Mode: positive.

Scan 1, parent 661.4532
81.0701 8 C6H9+
84.0445 17 C4H6NO+
86.0602 7 C4H8NO+
95.0856 14 C7H11+
103.0866 16 C4H11N2O+
123.0805 8 C8H11O+
129.0658 13 C5H9N2O2+
130.0499 36 C5H8NO3+
147.0764 36 C5H11N2O3+
183.0765 8 C8H11N2O3+
185.0921 8 C8H13N2O3+
214.1187 28 C9H16N3O3+
215.1030 11 C9H15N2O4+
232.1293 100 C9H18N3O4+
303.2679 99 C21H35O+
331.2992 8 C23H39O+
359.2946 21 C24H39O2+
384.3258 7 C26H42NO+
402.3368 23 C26H44NO2+
430.3318 13 C27H44NO3+
515.3845 7 C31H51N2O4+
661.4542 7 precursor
-> C36H61N4O7+; most likely C36H60N4O7 as [M+H]+. No structure assigned. Class: Peptidomimetics. (p = 0.93). Elutes at 17.5 min.
Ranked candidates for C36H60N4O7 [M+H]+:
  CCCCCCC(C)CCC=C(C)C=CC(=O)C(C)CCC1OC(=O)C(CCC(N)=O)NC(=O)C(C)CNC(=O)C(C)NC(=O)C1C (in silico), p=0.13
  C=C1NC(=O)C(C)C(CCC(C)C(=O)C=CC(C)CCC(C)CCCCCCC)OC(=O)C(CCC(N)=O)NC(=O)C(C)CNC1=O (in silico), p=0.03
  none of these, p=0.84

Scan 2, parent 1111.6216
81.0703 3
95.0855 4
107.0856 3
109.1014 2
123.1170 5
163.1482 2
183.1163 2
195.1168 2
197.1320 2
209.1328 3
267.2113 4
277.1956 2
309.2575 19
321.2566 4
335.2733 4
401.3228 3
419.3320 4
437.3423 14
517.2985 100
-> Not annotated. Elutes at 17.5 min.

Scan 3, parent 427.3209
81.0702 51 C6H9+
83.0858 59 C6H11+
93.0701 38 C7H9+
105.0699 50 C8H9+
107.0855 50 C8H11+
109.1012 36 C8H13+
119.0855 47 C9H11+
133.1011 58 C10H13+
145.1013 51 C11H13+
147.1170 77 C11H15+
159.1171 46 C12H15+
173.0963 36 C12H13O+
185.1327 41 C14H17+
191.1067 38 C12H15O2+
217.1948 45 C16H25+
267.1745 51 C19H23O+
285.1851 50 C19H25O2+
349.2895 37 C26H37+ (loss of C2H6O3)
381.3168 39 C27H41O+ (loss of CH2O2)
391.2996 100 C28H39O+ (loss of 2 H2O)
409.3102 97 C28H41O2+ (loss of H2O)
427.3205 62 precursor
-> Ion formula C28H43O3+; adduct and structure open. Class: Steroids and steroid derivatives. (p = 0.97). Elutes at 17.6 min.

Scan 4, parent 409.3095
81.0700 23 C6H9+
83.0857 37 C6H11+
93.0700 22 C7H9+
95.0856 24 C7H11+
105.0702 24 C8H9+
107.0856 24 C8H11+
119.0856 24 C9H11+
131.0857 34 C10H11+
133.1012 39 C10H13+
145.1012 48 C11H13+
147.1170 39 C11H15+
157.1012 28 C12H13+
159.1172 30 C12H15+
173.0966 23 C12H13O+
197.1331 23 C15H17+
237.1638 27 C18H21+
239.1791 25 C18H23+
267.1738 30 C19H23O+
363.3073 28
381.3157 41 C27H41O+ (loss of CO)
391.2977 42
409.3099 100 precursor
-> Ion formula C28H41O2+; adduct and structure open. (p = 0.97). Elutes at 17.6 min.

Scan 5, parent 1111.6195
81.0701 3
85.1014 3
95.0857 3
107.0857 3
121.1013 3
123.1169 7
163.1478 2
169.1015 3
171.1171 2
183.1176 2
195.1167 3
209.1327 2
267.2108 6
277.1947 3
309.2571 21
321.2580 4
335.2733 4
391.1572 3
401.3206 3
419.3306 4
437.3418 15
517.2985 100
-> Unassigned. Elutes at 17.6 min.

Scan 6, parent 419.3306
81.0701 18 C6H9+
95.0856 20 C7H11+
109.1013 17 C8H13+
169.1013 11 C13H13+
183.1170 14 C14H15+
195.1169 17 C15H15+
209.1326 18 C16H17+
221.1328 11 C17H17+
223.1484 28 C17H19+
235.1482 14 C18H19+
249.1638 30 C19H21+
251.1793 14 C19H23+
267.1743 15 C19H23O+
267.2104 12 C20H27+
275.1794 18 C21H23+
277.1946 16 C21H25+
293.1903 21 C21H25O+
295.2057 19 C21H27O+
319.2420 11 C24H31+
375.3049 28 C28H39+ (loss of C2H4O)
401.3204 34 C30H41+ (loss of H2O)
419.3309 100 precursor
-> Ion formula C30H43O+; adduct and structure open. (p = 0.97). Elutes at 17.6 min.

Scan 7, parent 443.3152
113.0233 13 C5H5O3+
131.0340 19 C5H7O4+
153.0546 3
167.0704 100 C9H11O3+
235.1330 2
425.3052 11 C28H41O3+ (loss of H2O)
443.3155 41 precursor
-> Ion formula C28H43O4+; adduct and structure open. Class: Prenol lipids. (p = 1.00). Elutes at 17.6 min.

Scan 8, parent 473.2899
95.0856 10 C7H11+
107.0855 11 C8H11+
109.1011 10 C8H13+
119.0854 13 C9H11+
121.0284 9 C7H5O2+
121.1013 9 C9H13+
133.1015 13 C10H13+
147.1168 10 C11H15+
165.0190 14 C8H5O4+
167.0338 10 C8H7O4+
179.0338 83 C9H7O4+
183.0288 17 C8H7O5+
197.0445 100 C9H9O5+
199.0600 12 C9H11O5+
203.1791 15 C15H23+
253.1071 21 C13H17O5+
265.1071 23 C14H17O5+
405.2417 9 C27H33O3+ (loss of CH8O3)
423.2532 36 C27H35O4+ (loss of CH6O2)
437.2695 18 C28H37O4+ (loss of 2 H2O)
455.2788 63 C28H39O5+ (loss of H2O)
473.2894 17 precursor
-> Ion formula C28H41O6+; adduct and structure open. (p = 0.99). Elutes at 17.6 min.

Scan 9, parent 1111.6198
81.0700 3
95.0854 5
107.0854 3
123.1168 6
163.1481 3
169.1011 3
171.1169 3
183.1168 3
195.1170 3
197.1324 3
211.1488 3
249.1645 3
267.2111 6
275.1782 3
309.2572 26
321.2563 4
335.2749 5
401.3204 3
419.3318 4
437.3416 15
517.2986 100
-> Unknown. Elutes at 17.7 min.

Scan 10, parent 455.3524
81.0700 11 C6H9+
95.0855 12 C7H11+
109.1012 12 C8H13+
143.0856 18 C11H11+
145.1012 11 C11H13+
157.1012 31 C12H13+
169.1009 12 C13H13+
171.1169 18 C13H15+
183.1169 13 C14H15+
185.1327 10 C14H17+
199.1490 12 C15H19+
209.1329 14 C16H17+
211.1484 10 C16H19+
269.2266 23 C20H29+
293.1893 12
317.2105 19 C20H29O3+
329.2111 100 C21H29O3+
343.2271 16 C22H31O3+
357.2421 12 C23H33O3+ (loss of C7H14)
419.3316 11 C30H43O+ (loss of 2 H2O)
437.3426 13 C30H45O2+ (loss of H2O)
455.3525 87 precursor
-> Ion formula C30H47O3+; adduct and structure open. (p = 0.99). Elutes at 17.8 min.

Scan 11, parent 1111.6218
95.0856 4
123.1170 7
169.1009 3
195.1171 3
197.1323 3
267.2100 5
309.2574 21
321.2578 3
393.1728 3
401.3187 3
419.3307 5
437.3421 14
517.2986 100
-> No confident match or formula. Elutes at 17.8 min.

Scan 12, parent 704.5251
79.0543 3
81.0700 15 C6H9+
83.0857 9 C6H11+
85.1013 6 C6H13+
93.0698 3
95.0856 19 C7H11+
97.1014 8 C7H13+
107.0856 3
109.1014 9 C8H13+
121.1011 6 C9H13+
123.1167 4
135.1171 5 C10H15+
137.1322 3
184.0731 6 C5H15NO4P+
239.2373 3
294.2787 4 C19H36NO+
563.5038 100 C36H67O4+
-> Ion formula C38H75NO8P+; adduct and structure open. (p = 1.00). Elutes at 17.9 min.

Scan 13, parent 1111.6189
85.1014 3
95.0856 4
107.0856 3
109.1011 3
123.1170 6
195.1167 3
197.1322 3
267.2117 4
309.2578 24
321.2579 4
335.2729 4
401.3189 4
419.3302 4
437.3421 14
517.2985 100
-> Unassigned. Elutes at 18.0 min.

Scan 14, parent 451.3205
81.0702 7 C6H9+
83.0858 7 C6H11+
95.0856 13 C7H11+
107.0857 6 C8H11+
109.1013 13 C8H13+
183.1171 6 C14H15+
195.1169 10 C15H15+
197.1325 5 C15H17+
207.1173 7 C16H15+
209.1328 7 C16H17+
221.1329 6 C17H17+
247.1490 6 C19H19+
249.1635 6 C19H21+
267.2108 5 C20H27+
277.1592 11 C20H21O+
313.1795 9 C20H25O3+
327.1958 9 C21H27O3+
395.2585 8 C26H35O3+ (loss of C4H8)
403.3003 10 C29H39O+ (loss of CH4O2)
421.3109 11 C29H41O2+ (loss of CH2O)
433.3108 6 C30H41O2+ (loss of H2O)
451.3210 100 precursor
-> Ion formula C30H43O3+; adduct and structure open. (p = 0.99). Elutes at 18.0 min.

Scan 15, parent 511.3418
81.0701 22 C6H9+
83.0857 23 C6H11+
95.0856 25 C7H11+
107.0855 18 C8H11+
109.1014 20 C8H13+
157.1012 26 C12H13+
169.1013 25 C13H13+
171.1168 23 C13H15+
183.1172 28 C14H15+
195.1170 18 C15H15+
197.1326 20 C15H17+
207.1168 17 C16H15+
209.1325 24 C16H17+
223.1485 18 C17H19+
249.1639 18 C19H21+
267.2107 19 C20H27+
277.1589 28 C20H21O+
279.1751 17 C20H23O+
327.1955 43 C21H27O3+
353.2114 18 C23H29O3+
421.3114 16 C29H41O2+ (loss of C3H6O3)
451.3208 100 C30H43O3+ (loss of C2H4O2)
-> Tentative composition C32H47O5+. (p = 0.53). Elutes at 18.0 min.

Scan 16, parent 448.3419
81.0703 30 C6H9+
83.0856 22 C6H11+
90.0550 28 C3H8NO2+
93.0700 16 C7H9+
95.0856 100 C7H11+
97.1013 17 C7H13+
107.0856 30 C8H11+
109.1014 28 C8H13+
121.1014 19 C9H13+
123.0807 55 C8H11O+
133.1012 19 C10H13+
151.0753 19 C9H11O2+
159.1172 21 C12H15+
212.1293 22 C11H18NO3+
242.1385 26 C12H20NO4+
268.1550 16 C14H22NO4+
285.2571 18 C21H33+
303.2676 21 C21H35O+
331.2995 19 C23H39O+
359.2941 22 C24H39O2+ (loss of C3H7NO2)
430.3301 23
448.3419 29 precursor
-> Ion formula C27H46NO4+; adduct and structure open. (p = 0.99). Elutes at 18.0 min.

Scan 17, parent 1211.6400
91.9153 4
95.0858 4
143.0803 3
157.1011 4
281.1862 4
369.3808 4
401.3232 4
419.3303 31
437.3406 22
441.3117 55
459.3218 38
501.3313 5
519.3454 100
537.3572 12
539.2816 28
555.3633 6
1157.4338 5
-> Unassigned. Elutes at 18.1 min.

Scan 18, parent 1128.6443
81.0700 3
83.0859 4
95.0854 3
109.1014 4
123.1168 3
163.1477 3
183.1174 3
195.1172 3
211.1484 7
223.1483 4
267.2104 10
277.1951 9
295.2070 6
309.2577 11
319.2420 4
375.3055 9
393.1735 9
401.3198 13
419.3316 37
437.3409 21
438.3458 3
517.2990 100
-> Not annotated. Elutes at 18.1 min.

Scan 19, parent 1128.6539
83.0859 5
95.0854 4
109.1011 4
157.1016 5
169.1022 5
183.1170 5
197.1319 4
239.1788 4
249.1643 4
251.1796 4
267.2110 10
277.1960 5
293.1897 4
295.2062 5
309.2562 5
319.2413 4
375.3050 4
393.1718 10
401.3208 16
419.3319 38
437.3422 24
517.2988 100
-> No annotation. Elutes at 18.1 min.

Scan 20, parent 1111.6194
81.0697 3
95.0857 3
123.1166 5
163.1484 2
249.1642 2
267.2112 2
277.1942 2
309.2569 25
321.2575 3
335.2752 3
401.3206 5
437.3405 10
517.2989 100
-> Unknown. Elutes at 18.1 min.

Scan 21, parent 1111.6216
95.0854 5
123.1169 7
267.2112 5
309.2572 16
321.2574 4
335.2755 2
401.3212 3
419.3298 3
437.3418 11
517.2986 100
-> No confident match or formula. Elutes at 18.2 min.

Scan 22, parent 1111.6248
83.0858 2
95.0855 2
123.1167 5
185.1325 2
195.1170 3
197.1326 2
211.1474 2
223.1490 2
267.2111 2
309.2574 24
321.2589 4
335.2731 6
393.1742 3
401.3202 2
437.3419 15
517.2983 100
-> Unassigned. Elutes at 18.2 min.

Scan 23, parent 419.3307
81.0701 14 C6H9+
95.0856 16 C7H11+
109.1012 15 C8H13+
169.1012 11 C13H13+
183.1168 12 C14H15+
195.1169 15 C15H15+
197.1327 9 C15H17+
209.1326 17 C16H17+
223.1484 27 C17H19+
235.1479 11 C18H19+
249.1637 25 C19H21+
251.1793 15 C19H23+
267.1745 10 C19H23O+
267.2107 14 C20H27+
275.1797 15 C21H23+
277.1946 15 C21H25+
293.1895 19 C21H25O+
295.2056 21 C21H27O+
319.2419 13 C24H31+
375.3048 31 C28H39+ (loss of C2H4O)
401.3208 36 C30H41+ (loss of H2O)
419.3306 100 precursor
-> Ion formula C30H43O+; adduct and structure open. (p = 0.97). Elutes at 18.2 min.

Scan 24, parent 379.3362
81.0700 36 C6H9+
83.0857 100 C6H11+
95.0856 35 C7H11+
105.0700 18 C8H9+
107.0855 27 C8H11+
109.1013 23 C8H13+
121.1012 21 C9H13+
123.1168 22 C9H15+
125.1325 52 C9H17+
131.0856 20 C10H11+
133.1012 20 C10H13+
143.0858 18 C11H11+
145.1011 68 C11H13+
147.1167 21 C11H15+
157.1015 20 C12H13+
159.1170 75 C12H15+
161.1325 18 C12H17+
173.1328 19 C13H17+
199.1479 24 C15H19+
253.1950 39 C19H25+
309.2578 18 C23H33+ (loss of C5H10)
379.3362 64 precursor
-> Ion formula C28H43+; adduct and structure open. (p = 1.00). Elutes at 18.2 min.
Ranked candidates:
  Ergosterol, CC(C)C(C)C=CC(C)C1CCC2C3=CC=C4CC(O)CCC4(C)C3CCC21C as [M+H-H2O]+, p=0.26
  CC(C)C(C)C=CC(C)C1CCC2C3C(O)C=C4CC(O)CCC4(C)C3CCC12C as [M+H-2H2O]+, p=0.08
  CC1=C(C=CC2=CCCC3(C)C2CCC3C(C)C=CC(C)C(C)C)CC(O)CC1 as [M+H-H2O]+, p=0.04
  ergosta-7,22-diene-3beta,6beta-diol, CC(C)C(C)C=CC(C)C1CCC2C3=CC(O)C4CC(O)CCC4(C)C3CCC21C as [M+H-2H2O]+, p=0.03
  none of these, p=0.59

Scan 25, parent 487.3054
95.0855 9 C7H11+
105.0699 8 C8H9+
113.0233 22 C5H5O3+
119.0856 13 C9H11+
121.1012 8 C9H13+
131.0339 25 C5H7O4+
133.1012 24 C10H13+
147.1169 19 C11H15+
167.0341 9 C8H7O4+
179.0339 70 C9H7O4+
181.0497 10 C9H9O4+
183.0289 20 C8H7O5+
197.0445 59 C9H9O5+
203.1795 12 C15H23+
211.0602 96 C10H11O5+
239.0911 9 C12H15O5+
253.1068 11 C13H17O5+
267.1225 14 C14H19O5+
279.1224 9 C15H19O5+
291.1224 9 C16H19O5+
437.2685 21 C28H37O4+ (loss of CH6O2)
469.2950 100 C29H41O5+ (loss of H2O)
-> Ion formula C29H43O6+; adduct and structure open. (p = 1.00). Elutes at 18.2 min.

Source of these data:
Organism or sample type: Fusarium culmorum
MS platform: Q-Exactive
Preparation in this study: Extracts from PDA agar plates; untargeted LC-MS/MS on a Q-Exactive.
Medium: PDA agar
Treatment: monoculture
Title: Fusarium - Serratia Interaction
Tags: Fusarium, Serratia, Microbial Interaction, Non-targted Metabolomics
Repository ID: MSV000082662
